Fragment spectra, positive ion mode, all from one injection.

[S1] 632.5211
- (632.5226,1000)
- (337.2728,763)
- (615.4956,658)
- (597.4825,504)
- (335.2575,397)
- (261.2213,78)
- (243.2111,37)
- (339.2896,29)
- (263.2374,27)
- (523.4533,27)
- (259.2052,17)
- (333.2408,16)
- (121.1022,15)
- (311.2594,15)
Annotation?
diacylglycerol; DG 18:2_18:3; C39H66O5; [M+NH4]+. Chain lengths come from the fragments; sn-positions and double-bond positions are open. Eluted at 6.9 min.
Peak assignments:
- m/z 243.2111 C18H27+
- m/z 261.2213 C18H29O+
- m/z 335.2575 C21H35O3+
- m/z 337.2728 C21H37O3+
- m/z 615.4956 C39H67O5+ (NH3 lost)
- m/z 632.5226 precursor

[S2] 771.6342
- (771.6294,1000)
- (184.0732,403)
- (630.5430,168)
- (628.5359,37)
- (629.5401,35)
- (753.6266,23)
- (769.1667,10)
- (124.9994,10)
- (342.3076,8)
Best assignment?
sphingomyelin; SM 39:2;O2; C44H87N2O6P; [M+H]+. Eluted at 6.9 min.
Peak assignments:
- m/z 184.0732 C5H15NO4P+
- m/z 753.6266 C44H86N2O5P+ (H2O lost)
- m/z 771.6294 precursor

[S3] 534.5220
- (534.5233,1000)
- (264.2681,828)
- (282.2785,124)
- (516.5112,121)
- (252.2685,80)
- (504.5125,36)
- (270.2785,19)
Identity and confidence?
The ion is C35H68NO2+. Class: Sphingolipids. Eluted at 7.1 min.
Peak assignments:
- m/z 252.2685 C17H34N+
- m/z 264.2681 C18H34N+
- m/z 282.2785 C18H36NO+
- m/z 504.5125 C34H66NO+ (CH2O lost)
- m/z 516.5112 C35H66NO+ (H2O lost)
- m/z 534.5233 precursor

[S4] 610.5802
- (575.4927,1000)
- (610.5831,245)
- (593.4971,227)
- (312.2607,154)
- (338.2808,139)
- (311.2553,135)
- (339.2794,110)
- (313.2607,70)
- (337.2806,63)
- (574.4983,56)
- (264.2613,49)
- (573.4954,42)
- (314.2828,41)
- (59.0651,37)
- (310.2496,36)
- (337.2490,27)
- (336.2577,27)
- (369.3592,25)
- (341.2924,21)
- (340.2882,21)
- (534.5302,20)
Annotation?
No confident match or formula. Eluted at 7.1 min.

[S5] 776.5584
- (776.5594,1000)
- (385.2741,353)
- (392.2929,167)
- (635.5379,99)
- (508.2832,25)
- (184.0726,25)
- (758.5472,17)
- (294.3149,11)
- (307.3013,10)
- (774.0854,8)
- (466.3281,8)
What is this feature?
The ion is C45H79NO7P+. Class: Glycerophospholipids. Eluted at 7.1 min.
Peak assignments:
- m/z 184.0726 C5H15NO4P+
- m/z 508.2832 C27H43NO6P+
- m/z 758.5472 C45H77NO6P+ (H2O lost)
- m/z 776.5594 precursor

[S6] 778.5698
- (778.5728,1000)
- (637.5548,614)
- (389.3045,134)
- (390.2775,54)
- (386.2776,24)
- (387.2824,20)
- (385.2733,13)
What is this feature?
The ion is C45H81NO7P+. Class: Glycerophospholipids. Eluted at 7.1 min.
Peak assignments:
- m/z 389.3045 C25H41O3+
- m/z 637.5548 C43H73O3+ (C2H8NO4P lost)
- m/z 778.5728 precursor

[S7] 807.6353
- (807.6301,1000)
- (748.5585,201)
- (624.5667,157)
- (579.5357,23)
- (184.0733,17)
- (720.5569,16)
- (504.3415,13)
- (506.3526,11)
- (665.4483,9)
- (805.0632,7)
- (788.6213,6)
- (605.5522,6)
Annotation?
Lipid SM 40:2;O2 (C45H89N2O6P, [M+Na]+); chains and positions are not fixed. Eluted at 7.2 min.
Peak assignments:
- m/z 504.3415 C24H52NNaO6P+
- m/z 748.5585 C42H80NNaO6P+ (C3H9N lost)
- m/z 807.6301 precursor

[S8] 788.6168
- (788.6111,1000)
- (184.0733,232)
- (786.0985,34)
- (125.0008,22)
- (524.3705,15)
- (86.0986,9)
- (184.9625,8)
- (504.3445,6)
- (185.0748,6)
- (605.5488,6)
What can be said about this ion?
[M+H]+ of PC 36:1, C44H86NO8P (rule-based lipid annotation). Eluted at 7.2 min.
Peak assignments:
- m/z 125.0008 C2H6O4P+
- m/z 184.0733 C5H15NO4P+
- m/z 524.3705 C26H55NO7P+
- m/z 788.6111 precursor

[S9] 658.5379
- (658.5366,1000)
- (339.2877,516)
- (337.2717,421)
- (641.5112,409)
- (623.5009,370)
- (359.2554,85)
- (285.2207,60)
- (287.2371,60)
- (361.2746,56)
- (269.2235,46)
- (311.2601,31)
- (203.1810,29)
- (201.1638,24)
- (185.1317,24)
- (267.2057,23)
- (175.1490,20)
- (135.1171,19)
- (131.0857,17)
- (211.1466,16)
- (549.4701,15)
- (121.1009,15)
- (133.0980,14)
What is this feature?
Fragments are those of a diacylglycerol. Mass fits DG 38:6, C41H68O5, as [M+NH4]+. Eluted at 7.2 min.
Peak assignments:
- m/z 185.1317 C14H17+
- m/z 201.1638 C15H21+
- m/z 285.2207 C20H29O+
- m/z 287.2371 C20H31O+
- m/z 337.2717 C21H37O3+
- m/z 339.2877 C21H39O3+
- m/z 361.2746 C23H37O3+
- m/z 623.5009 C41H67O4+ (H2O + NH3 lost)
- m/z 641.5112 C41H69O5+ (NH3 lost)
- m/z 658.5366 precursor

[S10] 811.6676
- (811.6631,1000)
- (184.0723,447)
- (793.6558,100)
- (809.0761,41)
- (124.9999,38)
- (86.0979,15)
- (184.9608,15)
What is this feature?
Level 3: SM 42:3;O2 | C47H91N2O6P | [M+H]+. Eluted at 7.2 min.
Peak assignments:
- m/z 124.9999 C2H6O4P+
- m/z 184.0723 C5H15NO4P+
- m/z 793.6558 C47H90N2O5P+ (H2O lost)
- m/z 811.6631 precursor

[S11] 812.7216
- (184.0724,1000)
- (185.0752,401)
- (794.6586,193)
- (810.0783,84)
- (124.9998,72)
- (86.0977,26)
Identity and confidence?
Unknown. Eluted at 7.2 min.

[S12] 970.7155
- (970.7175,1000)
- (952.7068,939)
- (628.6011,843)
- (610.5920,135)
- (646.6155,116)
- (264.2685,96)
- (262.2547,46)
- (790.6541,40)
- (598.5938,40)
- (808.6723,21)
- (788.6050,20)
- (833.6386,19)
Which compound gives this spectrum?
Ion C54H100NO13+, likely [M+H]+ of C54H99NO13; structure open. Class: Sphingolipids. Eluted at 7.3 min.
Peak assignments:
- m/z 262.2547 C18H32N+
- m/z 264.2685 C18H34N+
- m/z 598.5938 C41H76NO+
- m/z 610.5920 C42H76NO+
- m/z 628.6011 C42H78NO2+
- m/z 646.6155 C42H80NO3+
- m/z 790.6541 C48H88NO7+ (C6H12O6 lost)
- m/z 952.7068 C54H98NO12+ (H2O lost)
- m/z 970.7175 precursor

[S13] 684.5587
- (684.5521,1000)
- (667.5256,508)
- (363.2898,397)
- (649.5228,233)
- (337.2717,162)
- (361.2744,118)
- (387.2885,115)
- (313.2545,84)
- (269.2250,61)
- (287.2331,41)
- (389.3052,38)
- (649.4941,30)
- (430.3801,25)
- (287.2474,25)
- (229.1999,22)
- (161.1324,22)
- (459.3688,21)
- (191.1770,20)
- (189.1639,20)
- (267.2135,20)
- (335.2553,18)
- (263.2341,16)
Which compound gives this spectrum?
[M+NH4]+ of DG 40:7, C43H70O5 (rule-based lipid annotation). Only the total of carbons and double bonds is known. Eluted at 7.3 min.
Peak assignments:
- m/z 161.1324 C12H17+
- m/z 269.2250 C20H29+
- m/z 313.2545 C22H33O+
- m/z 337.2717 C21H37O3+
- m/z 361.2744 C23H37O3+
- m/z 363.2898 C23H39O3+
- m/z 387.2885 C25H39O3+
- m/z 389.3052 C25H41O3+
- m/z 649.5228 C43H69O4+ (H2O + NH3 lost)
- m/z 667.5256 C43H71O5+ (NH3 lost)
- m/z 684.5521 precursor

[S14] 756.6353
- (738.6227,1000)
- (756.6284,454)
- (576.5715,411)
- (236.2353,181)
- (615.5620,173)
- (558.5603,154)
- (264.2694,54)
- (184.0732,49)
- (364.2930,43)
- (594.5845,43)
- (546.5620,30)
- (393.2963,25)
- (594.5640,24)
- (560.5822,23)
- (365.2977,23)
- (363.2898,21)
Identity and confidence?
Ion C44H86NO8+, likely [M+H]+ of C44H85NO8; structure open. Class: Sphingolipids. Eluted at 7.4 min.
Peak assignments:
- m/z 264.2694 C18H34N+
- m/z 558.5603 C38H72NO+ (C6H14O7 lost)
- m/z 576.5715 C38H74NO2+ (C6H12O6 lost)
- m/z 594.5845 C38H76NO3+ (C6H10O5 lost)
- m/z 738.6227 C44H84NO7+ (H2O lost)
- m/z 756.6284 precursor

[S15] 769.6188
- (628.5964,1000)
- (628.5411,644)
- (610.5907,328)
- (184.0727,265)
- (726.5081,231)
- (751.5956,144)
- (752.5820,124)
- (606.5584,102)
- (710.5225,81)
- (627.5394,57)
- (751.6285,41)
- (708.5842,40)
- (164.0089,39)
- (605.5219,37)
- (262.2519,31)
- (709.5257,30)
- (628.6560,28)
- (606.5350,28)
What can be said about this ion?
The ion is C44H86N2O6P+. Class: Organic phosphoric acids and derivatives. Eluted at 7.4 min.
Peak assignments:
- m/z 184.0727 C5H15NO4P+
- m/z 610.5907 C42H76NO+ (C2H10NO5P lost)
- m/z 628.5411 C37H75NO4P+ (C7H11NO2 lost)

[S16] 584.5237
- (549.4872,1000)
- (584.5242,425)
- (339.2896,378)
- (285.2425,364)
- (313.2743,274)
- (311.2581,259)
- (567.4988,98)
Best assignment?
diacylglycerol; DG 32:1; C35H66O5; [M+NH4]+. Eluted at 7.4 min.
Peak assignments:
- m/z 285.2425 C17H33O3+
- m/z 311.2581 C19H35O3+
- m/z 313.2743 C19H37O3+
- m/z 339.2896 C21H39O3+
- m/z 549.4872 C35H65O4+ (H2O + NH3 lost)
- m/z 567.4988 C35H67O5+ (NH3 lost)
- m/z 584.5242 precursor

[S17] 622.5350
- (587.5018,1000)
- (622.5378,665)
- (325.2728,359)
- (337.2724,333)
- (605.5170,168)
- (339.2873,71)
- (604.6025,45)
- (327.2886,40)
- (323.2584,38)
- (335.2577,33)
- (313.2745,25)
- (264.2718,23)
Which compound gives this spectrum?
Tentative composition C38H72NO5+. Eluted at 7.4 min.
Peak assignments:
- m/z 325.2728 C20H37O3+
- m/z 337.2724 C21H37O3+
- m/z 339.2873 C21H39O3+
- m/z 587.5018 C38H67O4+ (H2O + NH3 lost)
- m/z 605.5170 C38H69O5+ (NH3 lost)
- m/z 622.5378 precursor

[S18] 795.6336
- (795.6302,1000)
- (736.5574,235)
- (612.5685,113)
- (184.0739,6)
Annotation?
Ion C44H89N2NaO6P+, likely [M+Na]+ of C44H89N2O6P; structure open. Class: Sphingolipids. Eluted at 7.5 min.
Peak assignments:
- m/z 736.5574 C41H80NNaO6P+ (C3H9N lost)
- m/z 795.6302 precursor

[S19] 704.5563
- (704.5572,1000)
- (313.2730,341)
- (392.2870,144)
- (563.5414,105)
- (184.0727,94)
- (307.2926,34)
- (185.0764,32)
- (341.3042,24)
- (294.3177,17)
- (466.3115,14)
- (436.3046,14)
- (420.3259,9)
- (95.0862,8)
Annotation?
The ion is C39H79NO7P+. Class: Glycerophospholipids. Eluted at 7.6 min.
Peak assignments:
- m/z 184.0727 C5H15NO4P+
- m/z 313.2730 C19H37O3+
- m/z 341.3042 C21H41O3+
- m/z 563.5414 C37H71O3+ (C2H8NO4P lost)
- m/z 704.5572 precursor

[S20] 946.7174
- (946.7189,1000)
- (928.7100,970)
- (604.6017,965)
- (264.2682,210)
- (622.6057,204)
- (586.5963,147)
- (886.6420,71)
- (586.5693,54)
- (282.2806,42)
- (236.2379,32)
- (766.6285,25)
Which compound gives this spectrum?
Ion C52H100NO13+, likely [M+H]+ of C52H99NO13; structure open. Class: Sphingolipids. Eluted at 7.6 min.
Peak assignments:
- m/z 264.2682 C18H34N+
- m/z 282.2806 C18H36NO+
- m/z 586.5963 C40H76NO+
- m/z 604.6017 C40H78NO2+
- m/z 928.7100 C52H98NO12+ (H2O lost)
- m/z 946.7189 precursor

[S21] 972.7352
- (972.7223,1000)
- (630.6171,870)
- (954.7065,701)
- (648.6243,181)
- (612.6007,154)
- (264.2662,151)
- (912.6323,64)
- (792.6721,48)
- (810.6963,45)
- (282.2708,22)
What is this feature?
Ion C54H102NO13+, likely [M+H]+ of C54H101NO13; structure open. Class: Sphingolipids. Eluted at 7.6 min.
Peak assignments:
- m/z 630.6171 C42H80NO2+
- m/z 792.6721 C48H90NO7+ (C6H12O6 lost)
- m/z 810.6963 C52H92NO5+ (C2H10O8 lost)
- m/z 954.7065 C54H98O13+•

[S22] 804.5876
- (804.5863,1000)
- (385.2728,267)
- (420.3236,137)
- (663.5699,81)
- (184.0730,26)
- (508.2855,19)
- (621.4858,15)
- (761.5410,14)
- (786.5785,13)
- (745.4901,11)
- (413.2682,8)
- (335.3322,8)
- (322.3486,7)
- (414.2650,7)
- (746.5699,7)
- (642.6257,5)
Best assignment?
The ion is C47H83NO7P+. Class: Glycerophospholipids. Eluted at 7.7 min.
Peak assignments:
- m/z 184.0730 C5H15NO4P+
- m/z 508.2855 C27H43NO6P+
- m/z 786.5785 C47H81NO6P+ (H2O lost)
- m/z 804.5863 precursor

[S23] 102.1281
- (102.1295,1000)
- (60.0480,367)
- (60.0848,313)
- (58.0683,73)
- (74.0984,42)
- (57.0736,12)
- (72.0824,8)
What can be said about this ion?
Unassigned. Eluted at 7.7 min.

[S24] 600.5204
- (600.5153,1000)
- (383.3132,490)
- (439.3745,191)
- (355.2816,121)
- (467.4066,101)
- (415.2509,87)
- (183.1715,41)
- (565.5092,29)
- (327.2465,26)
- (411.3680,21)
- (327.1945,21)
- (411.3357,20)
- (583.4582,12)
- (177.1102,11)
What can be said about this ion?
triacylglycerol; TG 32:0; C35H66O6; [M+NH4]+. Sum composition; the individual chains are not resolved. Eluted at 7.8 min.
Peak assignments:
- m/z 383.3132 C23H43O4+
- m/z 467.4066 C29H55O4+ (C6H15NO2 lost)
- m/z 600.5153 precursor

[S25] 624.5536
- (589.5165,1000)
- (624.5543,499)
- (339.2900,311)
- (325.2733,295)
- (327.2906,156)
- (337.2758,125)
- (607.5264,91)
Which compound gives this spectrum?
diacylglycerol; DG 35:2; C38H70O5; [M+NH4]+. Eluted at 7.8 min.
Peak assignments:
- m/z 325.2733 C20H37O3+
- m/z 327.2906 C20H39O3+
- m/z 339.2900 C21H39O3+
- m/z 589.5165 C38H69O4+ (H2O + NH3 lost)
- m/z 607.5264 C38H71O5+ (NH3 lost)
- m/z 624.5543 precursor

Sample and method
Source: Homo sapiens
Treatment: peak exercise
Material: plasma
Method: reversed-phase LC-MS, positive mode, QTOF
Clinical group: scleroderma, low risk of PAH
Data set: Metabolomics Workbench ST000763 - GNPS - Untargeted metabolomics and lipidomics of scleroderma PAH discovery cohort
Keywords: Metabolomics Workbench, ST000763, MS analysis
